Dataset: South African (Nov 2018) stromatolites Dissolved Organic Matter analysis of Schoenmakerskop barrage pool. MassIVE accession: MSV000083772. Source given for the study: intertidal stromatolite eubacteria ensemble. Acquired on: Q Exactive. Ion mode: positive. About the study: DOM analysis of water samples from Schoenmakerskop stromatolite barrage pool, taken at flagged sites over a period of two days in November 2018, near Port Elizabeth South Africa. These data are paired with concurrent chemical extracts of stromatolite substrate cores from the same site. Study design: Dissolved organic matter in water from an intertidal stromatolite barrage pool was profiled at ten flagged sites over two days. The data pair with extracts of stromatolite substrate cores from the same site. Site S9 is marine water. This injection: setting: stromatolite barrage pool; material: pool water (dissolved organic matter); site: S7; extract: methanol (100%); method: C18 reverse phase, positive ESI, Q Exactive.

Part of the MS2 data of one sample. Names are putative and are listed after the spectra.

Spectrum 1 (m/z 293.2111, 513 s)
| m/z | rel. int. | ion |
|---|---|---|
| 293.2106 | 100 | C18H29O3+ precursor |
| 219.1379 | 67 | C14H19O2+ (C4H10O lost) |
| 275.2003 | 61 | C18H27O2+ (H2O lost) |
| 95.0855 | 39 | C7H11+ |
| 113.0960 | 37 | C7H13O+ |
| 237.1483 | 36 | C14H21O3+ (C4H8 lost) |
| 81.0700 | 28 | C6H9+ |
| 85.0648 | 25 | C5H9O+ |
| 137.0960 | 24 | C9H13O+ |
| 135.0803 | 23 |  |
| 193.1221 | 22 |  |
| 175.1116 | 22 | C12H15O+ |
| 121.1010 | 21 |  |
| 159.1167 | 20 | C12H15+ |
| 133.1010 | 19 |  |
| 149.0960 | 18 | C10H13O+ |
| 199.1480 | 17 | C15H19+ (C3H10O3 lost) |
| 201.1272 | 16 |  |
| 107.0855 | 16 | C8H11+ |
| 119.0854 | 15 | C9H11+ |
| 95.0491 | 15 | C6H7O+ |
| 173.1324 | 15 | C13H17+ |
| 109.1011 | 14 | C8H13+ |
| 161.0959 | 13 | C11H13O+ |
| 109.0647 | 13 | C7H9O+ |
| 147.1167 | 13 | C11H15+ |
| 257.1895 | 13 | C18H25O+ (2 H2O lost) |
| 93.0698 | 13 | C7H9+ |
Spectrum 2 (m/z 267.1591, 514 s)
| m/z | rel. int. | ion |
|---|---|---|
| 165.1273 | 100 | C11H17O+ |
| 267.1588 | 59 | C15H23O4+ precursor |
| 249.1483 | 52 | C15H21O3+ (H2O lost) |
| 103.0389 | 32 | C4H7O3+ |
| 193.0858 | 26 | C11H13O3+ (C4H10O lost) |
| 95.0491 | 15 | C6H7O+ |
| 107.0855 | 15 | C8H11+ |
| 109.0648 | 14 | C7H9O+ |
| 109.1012 | 14 | C8H13+ |
| 207.1379 | 12 | C13H19O2+ (C2H4O2 lost) |
| 147.1167 | 12 | C11H15+ |
| 119.0855 | 12 | C9H11+ |
| 235.1327 | 12 | C14H19O3+ (CH4O lost) |
| 95.0855 | 10 | C7H11+ |
| 121.1011 | 10 |  |
| 133.1010 | 10 |  |
| 189.1273 | 9 | C13H17O+ (C2H6O3 lost) |
| 81.0700 | 9 | C6H9+ |
| 145.1011 | 9 |  |
| 105.0698 | 8 | C8H9+ |
| 161.1325 | 8 | C12H17+ |
| 151.0752 | 7 | C9H11O2+ |
| 93.0699 | 7 | C7H9+ |
| 163.1118 | 7 | C11H15O+ |
| 123.0803 | 7 |  |
| 231.1380 | 7 | C15H19O2+ (2 H2O lost) |
| 179.0704 | 7 | C10H11O3+ (C5H12O lost) |
| 175.1116 | 6 | C12H15O+ (C3H8O3 lost) |
Spectrum 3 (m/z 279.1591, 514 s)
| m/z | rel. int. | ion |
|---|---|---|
| 205.1223 | 100 | C13H17O2+ (C3H6O2 lost) |
| 219.1381 | 40 | C14H19O2+ (C2H4O2 lost) |
| 279.1591 | 37 | C16H23O4+ precursor |
| 261.1488 | 30 | C16H21O3+ (H2O lost) |
| 119.0855 | 29 | C9H11+ |
| 109.1012 | 27 | C8H13+ |
| 145.1011 | 25 |  |
| 107.0855 | 24 | C8H11+ |
| 95.0855 | 24 | C7H11+ |
| 159.1167 | 24 | C12H15+ |
| 121.1011 | 22 |  |
| 133.1011 | 21 |  |
| 163.0754 | 21 | C10H11O2+ |
| 93.0699 | 20 | C7H9+ |
| 233.1535 | 19 | C15H21O2+ (CH2O2 lost) |
| 81.0700 | 19 | C6H9+ |
| 173.1326 | 18 | C13H17+ |
| 85.0648 | 18 | C5H9O+ |
| 105.0698 | 17 | C8H9+ |
| 201.1272 | 17 | C14H17O+ (C2H6O3 lost) |
| 149.0960 | 16 | C10H13O+ |
| 135.0804 | 16 | C9H11O+ |
| 261.1848 | 16 |  |
| 135.1168 | 16 | C10H15+ |
| 191.1429 | 16 | C13H19O+ (C3H4O3 lost) |
| 109.0647 | 15 | C7H9O+ |
| 131.0855 | 14 | C10H11+ |
| 163.1118 | 14 | C11H15O+ |
Spectrum 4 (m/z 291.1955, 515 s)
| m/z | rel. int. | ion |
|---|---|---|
| 273.1850 | 100 | C18H25O2+ (H2O lost) |
| 291.1951 | 96 | C18H27O3+ precursor |
| 149.1324 | 95 | C11H17+ |
| 241.1797 | 83 | C14H25O3+ (C4H2 lost) |
| 107.0855 | 75 | C8H11+ |
| 163.1117 | 74 | C11H15O+ |
| 95.0855 | 62 | C7H11+ |
| 81.0700 | 59 | C6H9+ |
| 93.0699 | 57 | C7H9+ |
| 167.1429 | 56 | C11H19O+ |
| 109.1011 | 56 | C8H13+ |
| 121.1011 | 55 |  |
| 119.0855 | 49 | C9H11+ |
| 135.0803 | 48 | C9H11O+ |
| 99.0440 | 47 | C5H7O2+ |
| 109.0648 | 46 | C7H9O+ |
| 145.1012 | 44 |  |
| 171.1166 | 41 | C13H15+ |
| 191.1429 | 41 | C13H19O+ |
| 83.0856 | 40 | C6H11+ |
| 273.1489 | 40 |  |
| 133.1011 | 40 |  |
| 233.1535 | 39 | C15H21O2+ (C3H6O lost) |
| 105.0698 | 37 | C8H9+ |
| 157.1011 | 36 | C12H13+ |
| 161.0959 | 36 | C11H13O+ |
| 131.0855 | 36 | C10H11+ |
| 111.0803 | 35 | C7H11O+ |
Spectrum 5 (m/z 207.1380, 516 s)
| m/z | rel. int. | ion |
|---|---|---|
| 207.1379 | 100 | C13H19O2+ precursor |
| 147.1168 | 17 | C11H15+ (C2H4O2 lost) |
| 137.0597 | 14 | C8H9O2+ (C5H10 lost) |
| 119.0855 | 11 | C9H11+ (C4H8O2 lost) |
| 189.1273 | 8 | C13H17O+ (H2O lost) |
| 171.1168 | 7 | C13H15+ (2 H2O lost) |
| 151.0754 | 6 | C9H11O2+ (C4H8 lost) |
| 161.1325 | 6 | C12H17+ (CH2O2 lost) |
| 165.1273 | 6 | C11H17O+ (C2H2O lost) |
| 105.0699 | 6 | C8H9+ |
| 121.1011 | 5 |  |
| 137.1324 | 4 | C10H17+ (C3H2O2 lost) |
| 149.0961 | 4 | C10H13O+ (C3H6O lost) |
| 107.0855 | 3 | C8H11+ |
| 81.0700 | 3 | C6H9+ |
| 95.0855 | 3 | C7H11+ |
| 133.1011 | 3 |  |
| 109.0648 | 3 | C7H9O+ (C6H10O lost) |
| 145.1012 | 3 |  |
| 123.1167 | 3 | C9H15+ (C4H4O2 lost) |
| 147.0804 | 3 | C10H11O+ (C3H8O lost) |
| 123.0804 | 3 |  |
| 93.0699 | 2 | C7H9+ |
| 163.1117 | 2 | C11H15O+ (C2H4O lost) |
| 109.1012 | 2 | C8H13+ (C5H6O2 lost) |
| 95.0491 | 2 | C6H7O+ |
| 91.0542 | 2 | C7H7+ |
| 135.1167 | 2 | C10H15+ (C3H4O2 lost) |
Spectrum 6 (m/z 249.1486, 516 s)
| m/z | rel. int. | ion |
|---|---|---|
| 249.1484 | 100 | C15H21O3+ precursor |
| 231.1381 | 52 | C15H19O2+ (H2O lost) |
| 189.1274 | 33 | C13H17O+ (C2H4O2 lost) |
| 203.1431 | 28 | C14H19O+ (CH2O2 lost) |
| 119.0855 | 24 | C9H11+ |
| 145.1011 | 23 |  |
| 171.1169 | 22 | C13H15+ (C2H6O3 lost) |
| 133.1011 | 21 |  |
| 93.0699 | 21 | C7H9+ |
| 109.0648 | 21 | C7H9O+ |
| 147.1168 | 20 | C11H15+ |
| 105.0699 | 19 | C8H9+ |
| 121.0647 | 19 | C8H9O+ |
| 107.0855 | 19 | C8H11+ |
| 95.0855 | 18 | C7H11+ |
| 161.0961 | 18 | C11H13O+ (C4H8O2 lost) |
| 189.0909 | 17 | C12H13O2+ (C3H8O lost) |
| 121.1011 | 17 |  |
| 135.0804 | 16 | C9H11O+ |
| 185.1325 | 16 | C14H17+ (CH2O2 + H2O lost) |
| 175.1119 | 16 | C12H15O+ (C3H6O2 lost) |
| 81.0700 | 16 | C6H9+ |
| 147.0803 | 16 | C10H11O+ |
| 95.0491 | 14 | C6H7O+ |
| 157.1012 | 14 | C12H13+ (C3H8O3 lost) |
| 191.1067 | 14 | C12H15O2+ (C3H6O lost) |
| 143.0855 | 14 | C11H11+ |
| 131.0855 | 13 | C10H11+ |
Spectrum 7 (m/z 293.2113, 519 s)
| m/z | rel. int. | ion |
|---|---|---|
| 293.2108 | 100 | C18H29O3+ precursor |
| 219.1380 | 63 | C14H19O2+ (C4H10O lost) |
| 275.2004 | 57 | C18H27O2+ (H2O lost) |
| 237.1485 | 37 | C14H21O3+ (C4H8 lost) |
| 113.0960 | 34 | C7H13O+ |
| 95.0855 | 34 | C7H11+ |
| 81.0700 | 21 | C6H9+ |
| 135.0803 | 20 |  |
| 137.0960 | 20 | C9H13O+ |
| 193.1222 | 20 |  |
| 85.0649 | 18 | C5H9O+ |
| 175.1117 | 17 | C12H15O+ |
| 199.1480 | 17 | C15H19+ (C3H10O3 lost) |
| 121.1011 | 16 |  |
| 133.1011 | 16 |  |
| 159.1166 | 15 | C12H15+ |
| 149.0960 | 15 | C10H13O+ |
| 95.0491 | 14 | C6H7O+ |
| 161.0961 | 14 | C11H13O+ |
| 93.0699 | 13 | C7H9+ |
| 107.0855 | 13 | C8H11+ |
| 201.1273 | 12 |  |
| 119.0855 | 12 | C9H11+ |
| 257.1897 | 11 | C18H25O+ (2 H2O lost) |
| 173.1325 | 10 | C13H17+ |
| 109.1012 | 10 | C8H13+ |
| 147.1169 | 9 | C11H15+ |
| 157.1012 | 8 | C12H13+ |
Spectrum 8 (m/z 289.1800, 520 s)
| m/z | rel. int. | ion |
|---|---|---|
| 151.0754 | 100 | C9H11O2+ |
| 289.1800 | 82 | C18H25O3+ precursor |
| 271.1695 | 40 | C18H23O2+ (H2O lost) |
| 99.0441 | 22 | C5H7O2+ |
| 109.0648 | 21 | C7H9O+ |
| 119.0856 | 18 | C9H11+ |
| 161.0961 | 18 | C11H13O+ |
| 95.0855 | 17 | C7H11+ |
| 133.1012 | 17 |  |
| 145.1012 | 16 |  |
| 109.1012 | 16 | C8H13+ |
| 107.0856 | 15 | C8H11+ |
| 135.0804 | 15 | C9H11O+ |
| 229.1586 | 15 | C16H21O+ (C2H4O2 lost) |
| 231.1380 | 15 | C15H19O2+ (C3H6O lost) |
| 105.0699 | 14 | C8H9+ |
| 187.1118 | 14 | C13H15O+ |
| 159.1170 | 13 | C12H15+ |
| 81.0700 | 13 | C6H9+ |
| 147.1169 | 13 | C11H15+ |
| 271.1337 | 13 |  |
| 173.0961 | 13 | C12H13O+ |
| 121.1012 | 12 |  |
| 171.1169 | 12 | C13H15+ |
| 137.0961 | 12 | C9H13O+ |
| 203.1067 | 12 | C13H15O2+ (C5H10O lost) |
| 213.1274 | 11 | C15H17O+ (C3H8O2 lost) |
| 189.1275 | 11 | C13H17O+ |
Spectrum 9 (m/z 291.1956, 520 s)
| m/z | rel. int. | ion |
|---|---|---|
| 291.1953 | 100 | C18H27O3+ precursor |
| 273.1850 | 83 | C18H25O2+ (H2O lost) |
| 107.0856 | 50 | C8H11+ |
| 189.1274 | 46 | C13H17O+ |
| 95.0856 | 45 | C7H11+ |
| 135.0804 | 44 | C9H11O+ |
| 109.0648 | 43 | C7H9O+ |
| 145.1012 | 42 |  |
| 171.1168 | 41 | C13H15+ |
| 161.0962 | 41 | C11H13O+ |
| 151.0755 | 40 | C9H11O2+ |
| 119.0855 | 40 | C9H11+ |
| 93.0700 | 40 | C7H9+ |
| 133.1012 | 39 |  |
| 99.0441 | 39 | C5H7O2+ |
| 109.1012 | 38 | C8H13+ |
| 255.1745 | 37 | C18H23O+ (2 H2O lost) |
| 81.0701 | 36 | C6H9+ |
| 215.1431 | 36 | C15H19O+ (C3H8O2 lost) |
| 157.1013 | 35 | C12H13+ |
| 175.1118 | 35 | C12H15O+ |
| 105.0699 | 34 | C8H9+ |
| 273.1488 | 33 |  |
| 85.0649 | 33 | C5H9O+ |
| 121.1012 | 33 |  |
| 159.1169 | 32 | C12H15+ |
| 149.0962 | 32 | C10H13O+ |
| 173.1325 | 31 | C13H17+ |
Spectrum 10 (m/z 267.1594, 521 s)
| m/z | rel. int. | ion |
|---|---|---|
| 235.1330 | 100 | C14H19O3+ (CH4O lost) |
| 175.1118 | 39 | C12H15O+ (C3H8O3 lost) |
| 99.0441 | 23 | C5H7O2+ |
| 189.1274 | 21 | C13H17O+ (C2H6O3 lost) |
| 123.0441 | 20 |  |
| 109.1013 | 20 | C8H13+ |
| 267.1590 | 16 | C15H23O4+ precursor |
| 133.1012 | 13 |  |
| 253.1436 | 13 |  |
| 147.1168 | 13 | C11H15+ |
| 161.1326 | 12 | C12H17+ |
| 193.1223 | 12 | C12H17O2+ (C3H6O2 lost) |
| 119.0855 | 11 | C9H11+ |
| 207.1380 | 11 | C13H19O2+ (C2H4O2 lost) |
| 107.0856 | 9 | C8H11+ |
| 165.0911 | 9 | C10H13O2+ |
| 105.0699 | 8 | C8H9+ |
| 95.0855 | 8 | C7H11+ |
| 171.1168 | 8 |  |
| 249.1476 | 8 | C15H21O3+ (H2O lost) |
| 93.0699 | 8 | C7H9+ |
| 137.0961 | 7 | C9H13O+ |
| 81.0700 | 7 | C6H9+ |
| 161.0961 | 7 | C11H13O+ |
| 121.1012 | 7 |  |
| 109.0648 | 7 | C7H9O+ |
| 217.1226 | 7 | C14H17O2+ (CH6O2 lost) |
| 149.0963 | 6 | C10H13O+ |
Spectrum 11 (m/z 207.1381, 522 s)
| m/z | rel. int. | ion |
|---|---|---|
| 207.1380 | 100 | C13H19O2+ precursor |
| 147.1168 | 23 | C11H15+ (C2H4O2 lost) |
| 165.1274 | 19 | C11H17O+ (C2H2O lost) |
| 119.0856 | 16 | C9H11+ (C4H8O2 lost) |
| 123.0805 | 16 |  |
| 137.0597 | 15 | C8H9O2+ (C5H10 lost) |
| 189.1273 | 13 | C13H17O+ (H2O lost) |
| 151.0754 | 11 | C9H11O2+ (C4H8 lost) |
| 105.0700 | 11 | C8H9+ |
| 149.0961 | 10 | C10H13O+ (C3H6O lost) |
| 107.0856 | 9 | C8H11+ |
| 161.1326 | 9 | C12H17+ (CH2O2 lost) |
| 123.1168 | 9 | C9H15+ (C4H4O2 lost) |
| 121.1012 | 8 |  |
| 133.1012 | 7 |  |
| 109.0649 | 7 | C7H9O+ (C6H10O lost) |
| 147.0805 | 7 | C10H11O+ (C3H8O lost) |
| 95.0856 | 7 | C7H11+ |
| 171.1168 | 7 | C13H15+ (2 H2O lost) |
| 95.0492 | 6 | C6H7O+ |
| 81.0701 | 6 | C6H9+ |
| 109.1012 | 6 | C8H13+ (C5H6O2 lost) |
| 93.0699 | 6 | C7H9+ |
| 91.0542 | 5 | C7H7+ |
| 161.0961 | 4 | C11H13O+ (C2H6O lost) |
| 189.1635 | 4 |  |
| 137.1325 | 4 | C10H17+ (C3H2O2 lost) |
| 145.1012 | 4 |  |
Spectrum 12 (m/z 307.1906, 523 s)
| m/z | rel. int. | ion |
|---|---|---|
| 307.1899 | 100 | C18H27O4+ precursor |
| 289.1796 | 96 | C18H25O3+ (H2O lost) |
| 95.0492 | 48 | C6H7O+ |
| 119.0855 | 48 | C9H11+ |
| 99.0440 | 47 | C5H7O2+ |
| 107.0855 | 47 | C8H11+ |
| 109.0648 | 47 | C7H9O+ |
| 109.1012 | 44 | C8H13+ |
| 81.0700 | 43 | C6H9+ |
| 95.0855 | 42 | C7H11+ |
| 133.1010 | 39 |  |
| 271.1694 | 37 | C18H23O2+ (2 H2O lost) |
| 121.1012 | 37 |  |
| 145.1012 | 36 |  |
| 93.0699 | 35 | C7H9+ |
| 149.0961 | 33 | C10H13O+ |
| 159.1169 | 31 | C12H15+ |
| 105.0699 | 31 | C8H9+ |
| 135.0804 | 30 | C9H11O+ |
| 205.1223 | 30 | C13H17O2+ |
| 123.0803 | 28 |  |
| 85.0649 | 28 | C5H9O+ |
| 247.1694 | 27 | C16H23O2+ (C2H4O2 lost) |
| 147.1168 | 27 | C11H15+ |
| 131.0854 | 26 | C10H11+ |
| 189.1271 | 26 | C13H17O+ |
| 229.1586 | 24 | C16H21O+ (C2H6O3 lost) |
| 173.1324 | 23 | C13H17+ |

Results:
1 (293.2111): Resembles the [M+H-H2O]+ spectrum of 7-methylidene-10-oxo-4-propan-2-ylundec-5-enoic acid (C=C(C=CC(CCC(=O)O)C(C)C)CCC(C)=O, m/z 235.1693); the precursor differs by +C3H6O. That gives C18H29O3+. The scaffold is a hypothesis.
2 (267.1591): Ion formula C15H23O4+; adduct and structure open.
3 (279.1591): Likely formula C16H22O4 ([M+H]+, ion C16H23O4+).
4 (291.1955): Ion formula C18H27O3+; adduct and structure open.
5 (207.1380): Likely formula C13H18O2 ([M+H]+, ion C13H19O2+).
6 (249.1486): Ion formula C15H21O3+; adduct and structure open.
7 (293.2113): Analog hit: 7-methylidene-10-oxo-4-propan-2-ylundec-5-enoic acid | C=C(C=CC(CCC(=O)O)C(C)C)CCC(C)=O | [M+H-H2O]+ | delta +58.0419 | +C3H6O. Ion formula C18H29O3+. Treat the relationship as a lead only.
8 (289.1800): Ion formula C18H25O3+; adduct and structure open.
9 (291.1956): Ion formula C18H27O3+; adduct and structure open.
10 (267.1594): Level 3: related to the [M+H]+ ion of Methyl jasmonate, CCC=CCC1C(=O)CCC1CC(=O)OC, with +C2H2O (+42.0106 Da). So [M+H]+ of C15H22O4. The link is tentative.
11 (207.1381): Ion formula C13H19O2+; adduct and structure open.
12 (307.1906): Ion formula C18H27O4+; adduct and structure open.
